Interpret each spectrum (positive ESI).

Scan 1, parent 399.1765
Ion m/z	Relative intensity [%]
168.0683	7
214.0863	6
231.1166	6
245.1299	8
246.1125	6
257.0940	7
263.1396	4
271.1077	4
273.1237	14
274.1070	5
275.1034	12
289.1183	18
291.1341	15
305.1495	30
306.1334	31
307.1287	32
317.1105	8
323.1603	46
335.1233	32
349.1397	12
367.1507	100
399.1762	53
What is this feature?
C18H27N2O8+; most likely C18H26N2O8 as [M+H]+. No structure assigned. Elutes at 4.0 min.
Annotated peaks: m/z 214.0863 C13H12NO2+ (loss of C5H15NO6); m/z 246.1125 C14H16NO3+ (loss of C4H11NO5); m/z 263.1396 C14H19N2O3+ (loss of C4H8O5); m/z 271.1077 C15H15N2O3+ (loss of C3H12O5); m/z 273.1237 C15H17N2O3+ (loss of C3H10O5); m/z 274.1070 C15H16NO4+ (loss of C3H11NO4); m/z 289.1183 C15H17N2O4+ (loss of C3H10O4); m/z 291.1341 C15H19N2O4+ (loss of C3H8O4); m/z 305.1495 C16H21N2O4+ (loss of C2H6O4); m/z 306.1334 C16H20NO5+ (loss of C2H7NO3); m/z 307.1287 C15H19N2O5+ (loss of C3H8O3); m/z 323.1603 C16H23N2O5+ (loss of C2H4O3); m/z 335.1233 C16H19N2O6+ (loss of C2H8O2); m/z 349.1397 C17H21N2O6+ (loss of CH6O2); m/z 367.1507 C17H23N2O7+ (loss of CH4O); m/z 399.1762 C18H27N2O8+ precursor

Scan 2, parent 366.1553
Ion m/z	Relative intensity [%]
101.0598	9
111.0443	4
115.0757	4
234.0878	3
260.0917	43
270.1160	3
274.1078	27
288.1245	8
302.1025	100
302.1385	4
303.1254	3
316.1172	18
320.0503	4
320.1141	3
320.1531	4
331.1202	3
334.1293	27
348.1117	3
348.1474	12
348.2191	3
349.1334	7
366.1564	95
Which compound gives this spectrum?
C18H24NO7+; most likely C18H23NO7 as [M+H]+. No structure assigned. Elutes at 4.0 min.
Annotated peaks: m/z 101.0598 C5H9O2+; m/z 111.0443 C6H7O2+; m/z 260.0917 C14H14NO4+ (loss of C4H10O3); m/z 274.1078 C15H16NO4+ (loss of C3H8O3); m/z 288.1245 C16H18NO4+ (loss of C2H6O3); m/z 302.1025 C16H16NO5+ (loss of C2H8O2); m/z 302.1385 C17H20NO4+ (loss of CH2O2 + H2O); m/z 334.1293 C17H20NO6+ (loss of CH4O); m/z 366.1564 C18H24NO7+ precursor

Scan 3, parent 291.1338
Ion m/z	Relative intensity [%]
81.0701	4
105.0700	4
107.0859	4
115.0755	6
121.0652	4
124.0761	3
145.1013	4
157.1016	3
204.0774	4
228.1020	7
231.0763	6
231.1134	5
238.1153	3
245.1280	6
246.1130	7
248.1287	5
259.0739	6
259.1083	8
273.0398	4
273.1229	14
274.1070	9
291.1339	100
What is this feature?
Tentative composition C15H19N2O4+. Possibly formed in the source. Elutes at 4.0 min.
Annotated peaks: m/z 81.0701 C6H9+; m/z 105.0700 C8H9+ (loss of C7H10N2O4); m/z 107.0859 C8H11+ (loss of C7H8N2O4); m/z 115.0755 C6H11O2+ (loss of C9H8N2O2); m/z 121.0652 C8H9O+ (loss of C7H10N2O3); m/z 124.0761 C7H10NO+ (loss of C8H9NO3); m/z 157.1016 C12H13+ (loss of C3H6N2O4); m/z 204.0774 C12H12O3+•; m/z 228.1020 C14H14NO2+ (loss of CH5NO2); m/z 231.0763 C12H11N2O3+ (loss of C3H8O); m/z 231.1134 C13H15N2O2+ (loss of C2H4O2); m/z 245.1280 C14H17N2O2+ (loss of CH2O2); m/z 246.1130 C14H16NO3+ (loss of CH3NO); m/z 248.1287 C14H18NO3+ (loss of HNCO); m/z 259.1083 C14H15N2O3+ (loss of CH4O); m/z 273.1229 C15H17N2O3+ (loss of H2O); m/z 274.1070 C15H16NO4+ (loss of NH3); m/z 291.1339 C15H19N2O4+ precursor

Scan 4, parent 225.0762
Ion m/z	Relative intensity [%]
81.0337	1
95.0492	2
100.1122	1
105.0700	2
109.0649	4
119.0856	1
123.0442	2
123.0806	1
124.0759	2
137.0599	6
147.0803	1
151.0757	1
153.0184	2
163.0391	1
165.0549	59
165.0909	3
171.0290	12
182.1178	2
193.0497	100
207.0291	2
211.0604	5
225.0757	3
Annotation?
The ion is C11H13O5+. Elutes at 3.9 min.
Annotated peaks: m/z 109.0649 C7H9O+ (loss of C4H4O4); m/z 137.0599 C8H9O2+ (loss of C3H4O3); m/z 165.0549 C9H9O3+ (loss of C2H4O2); m/z 171.0290 C7H7O5+ (loss of C4H6); m/z 193.0497 C10H9O4+ (loss of CH4O); m/z 211.0604 C10H11O5+ (loss of CH2); m/z 225.0757 C11H13O5+ precursor

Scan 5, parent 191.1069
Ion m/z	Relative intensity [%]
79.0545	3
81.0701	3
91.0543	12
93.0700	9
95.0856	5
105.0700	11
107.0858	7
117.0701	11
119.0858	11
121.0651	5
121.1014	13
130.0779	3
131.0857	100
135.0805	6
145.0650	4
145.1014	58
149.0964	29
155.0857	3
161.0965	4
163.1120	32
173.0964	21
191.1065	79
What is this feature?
The ion is C12H15O2+. Possibly formed in the source. Elutes at 4.1 min.
Annotated peaks: m/z 91.0543 C7H7+ (loss of C5H8O2); m/z 93.0700 C7H9+ (loss of C5H6O2); m/z 95.0856 C7H11+ (loss of C5H4O2); m/z 105.0700 C8H9+ (loss of C4H6O2); m/z 107.0858 C8H11+ (loss of C4H4O2); m/z 117.0701 C9H9+ (loss of C3H6O2); m/z 119.0858 C9H11+ (loss of C3H4O2); m/z 121.0651 C8H9O+ (loss of C4H6O); m/z 121.1014 C9H13+ (loss of C3H2O2); m/z 135.0805 C9H11O+ (loss of C3H4O); m/z 145.0650 C10H9O+ (loss of C2H6O); m/z 149.0964 C10H13O+ (loss of C2H2O); m/z 163.1120 C11H15O+ (loss of CO); m/z 173.0964 C12H13O+ (loss of H2O); m/z 191.1065 C12H15O2+ precursor

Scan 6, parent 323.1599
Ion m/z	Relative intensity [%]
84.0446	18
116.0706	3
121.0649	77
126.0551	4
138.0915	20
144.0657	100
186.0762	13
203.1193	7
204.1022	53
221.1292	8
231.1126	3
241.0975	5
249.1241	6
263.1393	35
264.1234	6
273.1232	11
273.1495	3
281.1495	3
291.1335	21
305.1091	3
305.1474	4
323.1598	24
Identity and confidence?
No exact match. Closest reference: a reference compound, CC(=O)NC(CCC(=O)O)C(=O)NCCc1ccc(O)cc1 ([M+H]+ 309.1445), shifted by +14.0157 (+CH2). That gives C16H22N2O5 ([M+H]+). Most simply one more CH2 (methylated form or homolog), position undetermined. The link is tentative. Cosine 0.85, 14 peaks. Elutes at 4.1 min.
Annotated peaks: m/z 84.0446 C4H6NO+; m/z 121.0649 C8H9O+; m/z 126.0551 C6H8NO2+ (loss of C10H15NO3); m/z 138.0915 C8H12NO+ (loss of C8H11NO4); m/z 144.0657 C6H10NO3+ (loss of C10H13NO2); m/z 186.0762 C8H12NO4+ (loss of C8H11NO); m/z 204.1022 C12H14NO2+ (loss of C4H9NO3); m/z 221.1292 C12H17N2O2+ (loss of C4H6O3); m/z 249.1241 C13H17N2O3+ (loss of C3H6O2); m/z 263.1393 C14H19N2O3+ (loss of C2H4O2); m/z 264.1234 C14H18NO4+ (loss of C2H5NO); m/z 281.1495 C14H21N2O4+ (loss of C2H2O); m/z 323.1598 C16H23N2O5+ precursor

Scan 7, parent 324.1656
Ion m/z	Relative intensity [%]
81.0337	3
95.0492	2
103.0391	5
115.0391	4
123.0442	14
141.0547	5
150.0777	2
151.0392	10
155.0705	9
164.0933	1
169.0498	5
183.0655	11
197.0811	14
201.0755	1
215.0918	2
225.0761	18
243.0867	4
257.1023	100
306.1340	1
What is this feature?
C13H26NO8+; most likely C13H22O8 as [M+NH4]+. No structure assigned. Elutes at 4.1 min.
Annotated peaks: m/z 103.0391 C4H7O3+; m/z 123.0442 C7H7O2+; m/z 141.0547 C7H9O3+ (loss of C6H17NO5); m/z 151.0392 C8H7O3+ (loss of C5H19NO5); m/z 155.0705 C8H11O3+ (loss of C5H15NO5); m/z 169.0498 C8H9O4+ (loss of C5H17NO4); m/z 197.0811 C10H13O4+ (loss of C3H13NO4); m/z 225.0761 C11H13O5+ (loss of C2H13NO3); m/z 257.1023 C12H17O6+ (loss of CH9NO2)

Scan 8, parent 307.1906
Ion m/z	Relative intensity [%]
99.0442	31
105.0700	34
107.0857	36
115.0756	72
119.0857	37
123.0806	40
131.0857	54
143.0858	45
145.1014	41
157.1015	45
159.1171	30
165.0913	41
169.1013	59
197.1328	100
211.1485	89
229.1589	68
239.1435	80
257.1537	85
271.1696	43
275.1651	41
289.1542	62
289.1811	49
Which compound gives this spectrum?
The ion is C18H27O4+. Elutes at 4.1 min.
Annotated peaks: m/z 99.0442 C5H7O2+; m/z 105.0700 C8H9+; m/z 107.0857 C8H11+; m/z 115.0756 C6H11O2+ (loss of C12H16O2); m/z 119.0857 C9H11+ (loss of C9H16O4); m/z 123.0806 C8H11O+ (loss of C10H16O3); m/z 143.0858 C11H11+ (loss of C7H16O4); m/z 157.1015 C12H13+ (loss of C6H14O4); m/z 159.1171 C12H15+ (loss of C6H12O4); m/z 165.0913 C10H13O2+ (loss of C8H14O2); m/z 197.1328 C15H17+ (loss of C3H10O4); m/z 211.1485 C16H19+ (loss of C2H8O4); m/z 229.1589 C16H21O+ (loss of C2H6O3); m/z 239.1435 C17H19O+ (loss of CH8O3); m/z 257.1537 C17H21O2+ (loss of CH6O2); m/z 271.1696 C18H23O2+ (loss of 2 H2O); m/z 275.1651 C17H23O3+ (loss of CH4O); m/z 289.1811 C18H25O3+ (loss of H2O)

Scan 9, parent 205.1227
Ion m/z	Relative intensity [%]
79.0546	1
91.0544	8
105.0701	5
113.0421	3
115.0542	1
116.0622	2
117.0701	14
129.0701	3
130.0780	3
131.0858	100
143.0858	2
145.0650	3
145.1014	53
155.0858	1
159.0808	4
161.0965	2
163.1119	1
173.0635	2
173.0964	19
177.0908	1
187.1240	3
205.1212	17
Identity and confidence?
The ion is C13H17O2+. Elutes at 4.1 min.
Annotated peaks: m/z 91.0544 C7H7+ (loss of C6H10O2); m/z 105.0701 C8H9+ (loss of C5H8O2); m/z 117.0701 C9H9+ (loss of C4H8O2); m/z 173.0964 C12H13O+ (loss of CH4O); m/z 205.1212 C13H17O2+ precursor

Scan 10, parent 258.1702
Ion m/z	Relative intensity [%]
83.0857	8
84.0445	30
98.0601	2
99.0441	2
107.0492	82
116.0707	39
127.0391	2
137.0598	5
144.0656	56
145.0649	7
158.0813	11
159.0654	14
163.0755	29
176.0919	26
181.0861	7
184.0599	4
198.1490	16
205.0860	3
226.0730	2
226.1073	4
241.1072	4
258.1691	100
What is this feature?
C13H24NO4+; most likely C13H23NO4 as [M+H]+. No structure assigned. Class: Carboxylic acids and derivatives. Elutes at 3.9 min.
Annotated peaks: m/z 83.0857 C6H11+ (loss of C7H13NO4); m/z 84.0445 C4H6NO+ (loss of C9H18O3); m/z 107.0492 C7H7O+ (loss of C6H17NO3); m/z 116.0707 C5H10NO2+ (loss of C8H14O2); m/z 137.0598 C8H9O2+ (loss of C5H15NO2); m/z 144.0656 C6H10NO3+ (loss of C7H14O); m/z 145.0649 C10H9O+ (loss of C3H15NO3); m/z 158.0813 C7H12NO3+ (loss of C6H12O); m/z 159.0654 C7H11O4+ (loss of C6H13N); m/z 163.0755 C10H11O2+ (loss of C3H13NO2); m/z 176.0919 C7H14NO4+ (loss of C6H10); m/z 181.0861 C10H13O3+ (loss of C3H11NO); m/z 198.1490 C11H20NO2+ (loss of C2H4O2); m/z 258.1691 C13H24NO4+ precursor
Possible structures for C13H23NO4 [M+H]+ (probability): COC(=O)CCC(NC1CCCCC1)C(=O)OC (in silico) 0.11; something else 0.89

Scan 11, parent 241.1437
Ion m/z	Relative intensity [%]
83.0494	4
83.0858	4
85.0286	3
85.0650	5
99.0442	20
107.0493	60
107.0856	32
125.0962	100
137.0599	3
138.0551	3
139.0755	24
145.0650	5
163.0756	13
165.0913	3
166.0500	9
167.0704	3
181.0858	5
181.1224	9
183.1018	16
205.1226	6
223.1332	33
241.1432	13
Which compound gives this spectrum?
C13H21O4+; most likely C13H20O4 as [M+H]+. No structure assigned. Elutes at 4.0 min.
Annotated peaks: m/z 83.0494 C5H7O+ (loss of C8H14O3); m/z 85.0650 C5H9O+ (loss of C8H12O3); m/z 99.0442 C5H7O2+ (loss of C8H14O2); m/z 107.0493 C7H7O+ (loss of C6H14O3); m/z 107.0856 C8H11+ (loss of C5H10O4); m/z 125.0962 C8H13O+ (loss of C5H8O3); m/z 139.0755 C8H11O2+ (loss of C5H10O2); m/z 145.0650 C10H9O+ (loss of C3H12O3); m/z 163.0756 C10H11O2+ (loss of C3H10O2); m/z 181.0858 C10H13O3+ (loss of C3H8O); m/z 181.1224 C11H17O2+ (loss of C2H4O2); m/z 183.1018 C10H15O3+ (loss of C3H6O); m/z 205.1226 C13H17O2+ (loss of 2 H2O); m/z 223.1332 C13H19O3+ (loss of H2O); m/z 241.1432 C13H21O4+ precursor

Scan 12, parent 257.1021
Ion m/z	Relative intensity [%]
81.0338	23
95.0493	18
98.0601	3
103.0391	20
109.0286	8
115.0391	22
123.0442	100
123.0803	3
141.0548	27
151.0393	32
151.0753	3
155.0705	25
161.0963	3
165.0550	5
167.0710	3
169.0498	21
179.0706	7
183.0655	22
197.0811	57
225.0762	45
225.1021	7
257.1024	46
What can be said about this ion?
The ion is C12H17O6+. Elutes at 4.1 min.
Annotated peaks: m/z 81.0338 C5H5O+ (loss of C7H12O5); m/z 95.0493 C6H7O+ (loss of C6H10O5); m/z 103.0391 C4H7O3+ (loss of C8H10O3); m/z 109.0286 C6H5O2+ (loss of C6H12O4); m/z 115.0391 C5H7O3+ (loss of C7H10O3); m/z 123.0442 C7H7O2+ (loss of C5H10O4); m/z 141.0548 C7H9O3+ (loss of C5H8O3); m/z 151.0393 C8H7O3+ (loss of C4H10O3); m/z 155.0705 C8H11O3+ (loss of C4H6O3); m/z 165.0550 C9H9O3+ (loss of C3H8O3); m/z 169.0498 C8H9O4+ (loss of C4H8O2); m/z 179.0706 C10H11O3+ (loss of C2H6O3); m/z 183.0655 C9H11O4+ (loss of C3H6O2); m/z 197.0811 C10H13O4+ (loss of C2H4O2); m/z 225.0762 C11H13O5+ (loss of CH4O); m/z 257.1024 C12H17O6+ precursor

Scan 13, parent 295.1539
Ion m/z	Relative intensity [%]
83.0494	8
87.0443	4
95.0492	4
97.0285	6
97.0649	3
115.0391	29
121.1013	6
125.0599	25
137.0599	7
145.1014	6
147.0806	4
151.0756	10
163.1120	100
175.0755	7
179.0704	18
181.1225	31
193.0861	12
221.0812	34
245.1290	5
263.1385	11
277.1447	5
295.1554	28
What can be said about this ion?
C16H23O5+; most likely C16H22O5 as [M+H]+. No structure assigned. Elutes at 4.0 min.
Annotated peaks: m/z 83.0494 C5H7O+; m/z 95.0492 C6H7O+; m/z 97.0285 C5H5O2+ (loss of C11H18O3); m/z 115.0391 C5H7O3+ (loss of C11H16O2); m/z 121.1013 C9H13+ (loss of C7H10O5); m/z 125.0599 C7H9O2+ (loss of C9H14O3); m/z 137.0599 C8H9O2+ (loss of C8H14O3); m/z 147.0806 C10H11O+ (loss of C6H12O4); m/z 151.0756 C9H11O2+ (loss of C7H12O3); m/z 163.1120 C11H15O+ (loss of C5H8O4); m/z 175.0755 C11H11O2+ (loss of C5H12O3); m/z 179.0704 C10H11O3+ (loss of C6H12O2); m/z 181.1225 C11H17O2+ (loss of C5H6O3); m/z 193.0861 C11H13O3+ (loss of C5H10O2); m/z 221.0812 C12H13O4+ (loss of C4H10O); m/z 277.1447 C16H21O4+ (loss of H2O); m/z 295.1554 C16H23O5+ precursor

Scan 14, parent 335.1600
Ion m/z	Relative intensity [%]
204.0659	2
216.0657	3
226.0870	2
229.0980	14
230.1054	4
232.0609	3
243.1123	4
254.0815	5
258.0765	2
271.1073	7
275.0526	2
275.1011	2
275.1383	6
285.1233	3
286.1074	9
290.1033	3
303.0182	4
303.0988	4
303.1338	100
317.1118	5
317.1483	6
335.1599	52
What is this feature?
The ion is C17H23N2O5+. Elutes at 3.8 min.
Annotated peaks: m/z 229.0980 C13H13N2O2+ (loss of C4H10O3); m/z 243.1123 C14H15N2O2+ (loss of C3H8O3); m/z 254.0815 C15H12NO3+ (loss of C2H11NO2); m/z 271.1073 C15H15N2O3+ (loss of C2H8O2); m/z 286.1074 C16H16NO4+ (loss of CH7NO); m/z 303.1338 C16H19N2O4+ (loss of CH4O); m/z 335.1599 C17H23N2O5+ precursor

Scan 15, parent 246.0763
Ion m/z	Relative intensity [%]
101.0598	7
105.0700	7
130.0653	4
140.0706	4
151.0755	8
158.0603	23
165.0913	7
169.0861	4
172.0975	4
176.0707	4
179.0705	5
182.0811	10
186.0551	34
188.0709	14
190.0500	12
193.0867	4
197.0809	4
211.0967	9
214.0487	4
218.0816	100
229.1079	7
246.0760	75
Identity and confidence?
The ion is C13H12NO4+. Elutes at 4.0 min.
Annotated peaks: m/z 105.0700 C8H9+ (loss of C5H3NO4); m/z 158.0603 C10H8NO+ (loss of C3H4O3); m/z 176.0707 C10H10NO2+ (loss of C3H2O2); m/z 179.0705 C10H11O3+ (loss of C3HNO); m/z 186.0551 C11H8NO2+ (loss of C2H4O2); m/z 188.0709 C11H10NO2+ (loss of C2H2O2); m/z 190.0500 C10H8NO3+ (loss of C3H4O); m/z 218.0816 C12H12NO3+ (loss of CO); m/z 246.0760 C13H12NO4+ precursor

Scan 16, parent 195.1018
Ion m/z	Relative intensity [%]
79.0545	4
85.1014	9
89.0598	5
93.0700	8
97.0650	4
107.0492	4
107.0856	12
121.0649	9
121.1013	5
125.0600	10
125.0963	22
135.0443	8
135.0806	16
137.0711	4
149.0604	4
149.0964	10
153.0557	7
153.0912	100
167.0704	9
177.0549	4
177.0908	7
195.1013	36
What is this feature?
The ion is C11H15O3+. Elutes at 3.9 min.
Annotated peaks: m/z 93.0700 C7H9+ (loss of C4H6O3); m/z 107.0856 C8H11+ (loss of C3H4O3); m/z 121.0649 C8H9O+ (loss of C3H6O2); m/z 121.1013 C9H13+ (loss of C2H2O3); m/z 125.0600 C7H9O2+ (loss of C4H6O); m/z 125.0963 C8H13O+ (loss of C3H2O2); m/z 135.0443 C8H7O2+ (loss of C3H8O); m/z 135.0806 C9H11O+ (loss of C2H4O2); m/z 149.0604 C9H9O2+ (loss of C2H6O); m/z 149.0964 C10H13O+ (loss of CH2O2); m/z 153.0557 C8H9O3+ (loss of C3H6); m/z 153.0912 C9H13O2+ (loss of C2H2O); m/z 167.0704 C9H11O3+ (loss of C2H4); m/z 177.0908 C11H13O2+ (loss of H2O); m/z 195.1013 C11H15O3+ precursor

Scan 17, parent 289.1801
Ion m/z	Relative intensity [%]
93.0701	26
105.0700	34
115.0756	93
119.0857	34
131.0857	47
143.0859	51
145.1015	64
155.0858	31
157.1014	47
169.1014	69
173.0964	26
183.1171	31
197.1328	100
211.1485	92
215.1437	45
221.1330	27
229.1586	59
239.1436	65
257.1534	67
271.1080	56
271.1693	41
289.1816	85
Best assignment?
The ion is C18H25O3+. Elutes at 4.1 min.
Annotated peaks: m/z 93.0701 C7H9+ (loss of C11H16O3); m/z 105.0700 C8H9+ (loss of C10H16O3); m/z 115.0756 C6H11O2+ (loss of C12H14O); m/z 119.0857 C9H11+ (loss of C9H14O3); m/z 143.0859 C11H11+ (loss of C7H14O3); m/z 155.0858 C12H11+ (loss of C6H14O3); m/z 157.1014 C12H13+ (loss of C6H12O3); m/z 169.1014 C13H13+ (loss of C5H12O3); m/z 173.0964 C12H13O+ (loss of C6H12O2); m/z 183.1171 C14H15+ (loss of C4H10O3); m/z 197.1328 C15H17+ (loss of C3H8O3); m/z 211.1485 C16H19+ (loss of C2H6O3); m/z 215.1437 C15H19O+ (loss of C3H6O2); m/z 221.1330 C17H17+ (loss of CH8O3); m/z 229.1586 C16H21O+ (loss of C2H4O2); m/z 239.1436 C17H19O+ (loss of CH6O2); m/z 257.1534 C17H21O2+ (loss of CH4O); m/z 271.1693 C18H23O2+ (loss of H2O); m/z 289.1816 C18H25O3+ precursor

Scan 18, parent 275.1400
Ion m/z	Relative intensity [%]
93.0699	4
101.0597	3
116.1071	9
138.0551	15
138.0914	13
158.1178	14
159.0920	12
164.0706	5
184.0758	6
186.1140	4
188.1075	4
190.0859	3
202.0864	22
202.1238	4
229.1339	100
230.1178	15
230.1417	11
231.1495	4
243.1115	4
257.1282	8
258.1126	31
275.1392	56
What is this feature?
The ion is C15H19N2O3+. Elutes at 3.9 min.
Annotated peaks: m/z 93.0699 C7H9+ (loss of C8H10N2O3); m/z 116.1071 C6H14NO+ (loss of C9H5NO2); m/z 138.0551 C7H8NO2+ (loss of C8H11NO); m/z 138.0914 C8H12NO+ (loss of C7H7NO2); m/z 159.0920 C10H11N2+ (loss of C5H8O3); m/z 164.0706 C9H10NO2+ (loss of C6H9NO); m/z 184.0758 C12H10NO+ (loss of C3H9NO2); m/z 188.1075 C12H14NO+ (loss of C3H5NO2); m/z 202.0864 C12H12NO2+ (loss of C3H7NO); m/z 229.1339 C14H17N2O+ (loss of CH2O2); m/z 230.1178 C14H16NO2+ (loss of CH3NO); m/z 230.1417 C14H18N2O+•; m/z 257.1282 C15H17N2O2+ (loss of H2O); m/z 258.1126 C15H16NO3+ (loss of NH3); m/z 275.1392 C15H19N2O3+ precursor

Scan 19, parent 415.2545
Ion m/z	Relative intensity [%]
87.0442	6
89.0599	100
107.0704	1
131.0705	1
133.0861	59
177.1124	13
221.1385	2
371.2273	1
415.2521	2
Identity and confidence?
Tentative: Nonaethylene glycol (C18H38O10, [M+H]+), OCCOCCOCCOCCOCCOCCOCCOCCOCCO, or a close isomer. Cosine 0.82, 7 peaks. Elutes at 3.8 min.
Annotated peaks: m/z 87.0442 C4H7O2+; m/z 89.0599 C4H9O2+; m/z 107.0704 C4H11O3+; m/z 131.0705 C6H11O3+; m/z 133.0861 C6H13O3+; m/z 177.1124 C8H17O4+; m/z 221.1385 C10H21O5+ (loss of C8H18O5); m/z 371.2273 C16H35O9+ (loss of C2H4O); m/z 415.2521 C18H39O10+ precursor

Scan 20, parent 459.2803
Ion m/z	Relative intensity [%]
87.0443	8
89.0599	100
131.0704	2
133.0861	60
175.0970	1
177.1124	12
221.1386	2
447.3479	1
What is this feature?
Best structure, with high confidence: decaethylene glycol, OCCOCCOCCOCCOCCOCCOCCOCCOCCOCCO (C20H42O11, [M+H]+). Class: Organooxygen compounds. Elutes at 4.1 min.
Annotated peaks: m/z 87.0443 C4H7O2+; m/z 89.0599 C4H9O2+ from *CCOCCO; m/z 133.0861 C6H13O3+ from *CCOCCOCCO; m/z 177.1124 C8H17O4+ from *CCOCCOCCOCCO
Possible structures for C20H42O11 [M+H]+ (probability): decaethylene glycol, OCCOCCOCCOCCOCCOCCOCCOCCOCCOCCO 0.92; something else 0.08

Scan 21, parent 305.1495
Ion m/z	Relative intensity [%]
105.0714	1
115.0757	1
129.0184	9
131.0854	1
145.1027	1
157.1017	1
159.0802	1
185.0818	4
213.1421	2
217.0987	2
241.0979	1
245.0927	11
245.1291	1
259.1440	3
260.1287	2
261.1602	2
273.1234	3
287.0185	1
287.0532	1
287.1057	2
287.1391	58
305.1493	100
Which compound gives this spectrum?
The ion is C16H21N2O4+. Elutes at 4.1 min.
Annotated peaks: m/z 129.0184 C5H5O4+ (loss of C11H16N2); m/z 185.0818 C9H13O4+ (loss of C7H8N2); m/z 245.0927 C13H13N2O3+ (loss of C3H8O); m/z 259.1440 C15H19N2O2+ (loss of CH2O2); m/z 273.1234 C15H17N2O3+ (loss of CH4O); m/z 287.1391 C16H19N2O3+ (loss of H2O); m/z 305.1493 C16H21N2O4+ precursor
Possible structures for C16H20N2O4 [M+H]+ (probability): CC1CC2OC(=O)C3(CCN=N3)C2C(O)C2(C)C(=O)C=CC12 0.08; CCC1C(=O)NC(C=C2NC(=O)C(CCC(=O)O)=C2C)=C1C 0.05; CCC1=C(C=C2NC(=O)C(CCC(=O)O)=C2C)NC(=O)C1C 0.04; something else 0.83

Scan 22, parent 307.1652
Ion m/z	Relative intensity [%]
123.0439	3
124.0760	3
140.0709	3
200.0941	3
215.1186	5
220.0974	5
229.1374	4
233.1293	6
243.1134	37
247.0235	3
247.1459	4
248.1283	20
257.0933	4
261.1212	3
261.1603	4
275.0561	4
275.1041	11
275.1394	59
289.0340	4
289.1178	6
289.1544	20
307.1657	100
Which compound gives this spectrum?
Tentative composition C16H23N2O4+. Elutes at 3.9 min.
Annotated peaks: m/z 123.0439 C7H7O2+ (loss of C9H16N2O2); m/z 124.0760 C7H10NO+ (loss of C9H13NO3); m/z 140.0709 C7H10NO2+ (loss of C9H13NO2); m/z 215.1186 C13H15N2O+ (loss of C3H8O3); m/z 220.0974 C12H14NO3+ (loss of C4H9NO); m/z 233.1293 C13H17N2O2+ (loss of C3H6O2); m/z 243.1134 C14H15N2O2+ (loss of C2H8O2); m/z 248.1283 C14H18NO3+ (loss of C2H5NO); m/z 261.1603 C15H21N2O2+ (loss of CH2O2); m/z 275.1394 C15H19N2O3+ (loss of CH4O); m/z 289.1544 C16H21N2O3+ (loss of H2O); m/z 307.1657 C16H23N2O4+ precursor

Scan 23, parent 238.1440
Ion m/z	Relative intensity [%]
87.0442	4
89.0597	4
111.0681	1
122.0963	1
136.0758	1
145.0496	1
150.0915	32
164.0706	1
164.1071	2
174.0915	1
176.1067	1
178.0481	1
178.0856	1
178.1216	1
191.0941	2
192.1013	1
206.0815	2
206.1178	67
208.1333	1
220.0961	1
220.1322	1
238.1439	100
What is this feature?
The ion is C13H20NO3+. Elutes at 3.9 min.
Annotated peaks: m/z 87.0442 C4H7O2+ (loss of C9H13NO); m/z 150.0915 C9H12NO+ (loss of C4H8O2); m/z 206.1178 C12H16NO2+ (loss of CH4O); m/z 238.1439 C13H20NO3+ precursor

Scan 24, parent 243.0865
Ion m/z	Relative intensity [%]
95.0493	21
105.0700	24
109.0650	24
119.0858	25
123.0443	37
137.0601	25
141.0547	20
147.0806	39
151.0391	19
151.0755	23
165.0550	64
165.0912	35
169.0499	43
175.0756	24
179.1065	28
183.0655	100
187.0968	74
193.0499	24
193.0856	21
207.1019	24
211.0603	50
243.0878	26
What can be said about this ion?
C11H15O6+; most likely C11H14O6 as [M+H]+. No structure assigned. Elutes at 4.0 min.
Annotated peaks: m/z 95.0493 C6H7O+ (loss of C5H8O5); m/z 105.0700 C8H9+ (loss of C3H6O6); m/z 109.0650 C7H9O+ (loss of C4H6O5); m/z 119.0858 C9H11+ (loss of C2H4O6); m/z 123.0443 C7H7O2+ (loss of C4H8O4); m/z 137.0601 C8H9O2+ (loss of C3H6O4); m/z 141.0547 C7H9O3+ (loss of C4H6O3); m/z 147.0806 C10H11O+ (loss of CH4O5); m/z 151.0391 C8H7O3+ (loss of C3H8O3); m/z 151.0755 C9H11O2+ (loss of C2H4O4); m/z 165.0550 C9H9O3+ (loss of C2H6O3); m/z 165.0912 C10H13O2+ (loss of CH2O4); m/z 169.0499 C8H9O4+ (loss of C3H6O2); m/z 183.0655 C9H11O4+ (loss of C2H4O2); m/z 187.0968 C9H15O4+ (loss of C2O2); m/z 193.0499 C10H9O4+ (loss of CH6O2); m/z 211.0603 C10H11O5+ (loss of CH4O); m/z 243.0878 C11H15O6+ precursor

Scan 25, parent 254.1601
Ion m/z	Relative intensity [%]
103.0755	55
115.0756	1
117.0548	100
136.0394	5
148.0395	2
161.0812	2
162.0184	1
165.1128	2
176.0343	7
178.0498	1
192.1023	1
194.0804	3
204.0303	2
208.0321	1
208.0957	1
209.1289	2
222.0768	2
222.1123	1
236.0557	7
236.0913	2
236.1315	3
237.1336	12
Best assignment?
C10H24NO6+; most likely C10H20O6 as [M+NH4]+. No structure assigned. Class: Carboxylic acids and derivatives. Elutes at 3.9 min.
Annotated peaks: m/z 103.0755 C5H11O2+ (loss of C5H13NO4); m/z 117.0548 C5H9O3+ (loss of C5H15NO3); m/z 237.1336 C10H21O6+ (loss of NH3)
Possible structures for C10H20O6 [M+NH4]+ (probability): 2-[2-(2-methoxyethoxy)ethoxy]ethyl 2-methoxyacetate, COCCOCCOCCOC(=O)COC 0.15; methyl 2-[2-[2-(2-methoxyethoxy)ethoxy]ethoxy]acetate, COCCOCCOCCOCC(=O)OC 0.13; COCCOCCOCCOC(=O)C(C)O (in silico) 0.12; something else 0.60

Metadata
Source given for the study: environmental samples
Instrument: Q Exactive
Study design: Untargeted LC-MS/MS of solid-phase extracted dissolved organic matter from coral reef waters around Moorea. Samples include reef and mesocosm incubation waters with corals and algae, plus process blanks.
Setting: coral reef, Moorea
Material: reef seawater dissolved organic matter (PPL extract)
Extract: solid-phase extraction (PPL)
Title: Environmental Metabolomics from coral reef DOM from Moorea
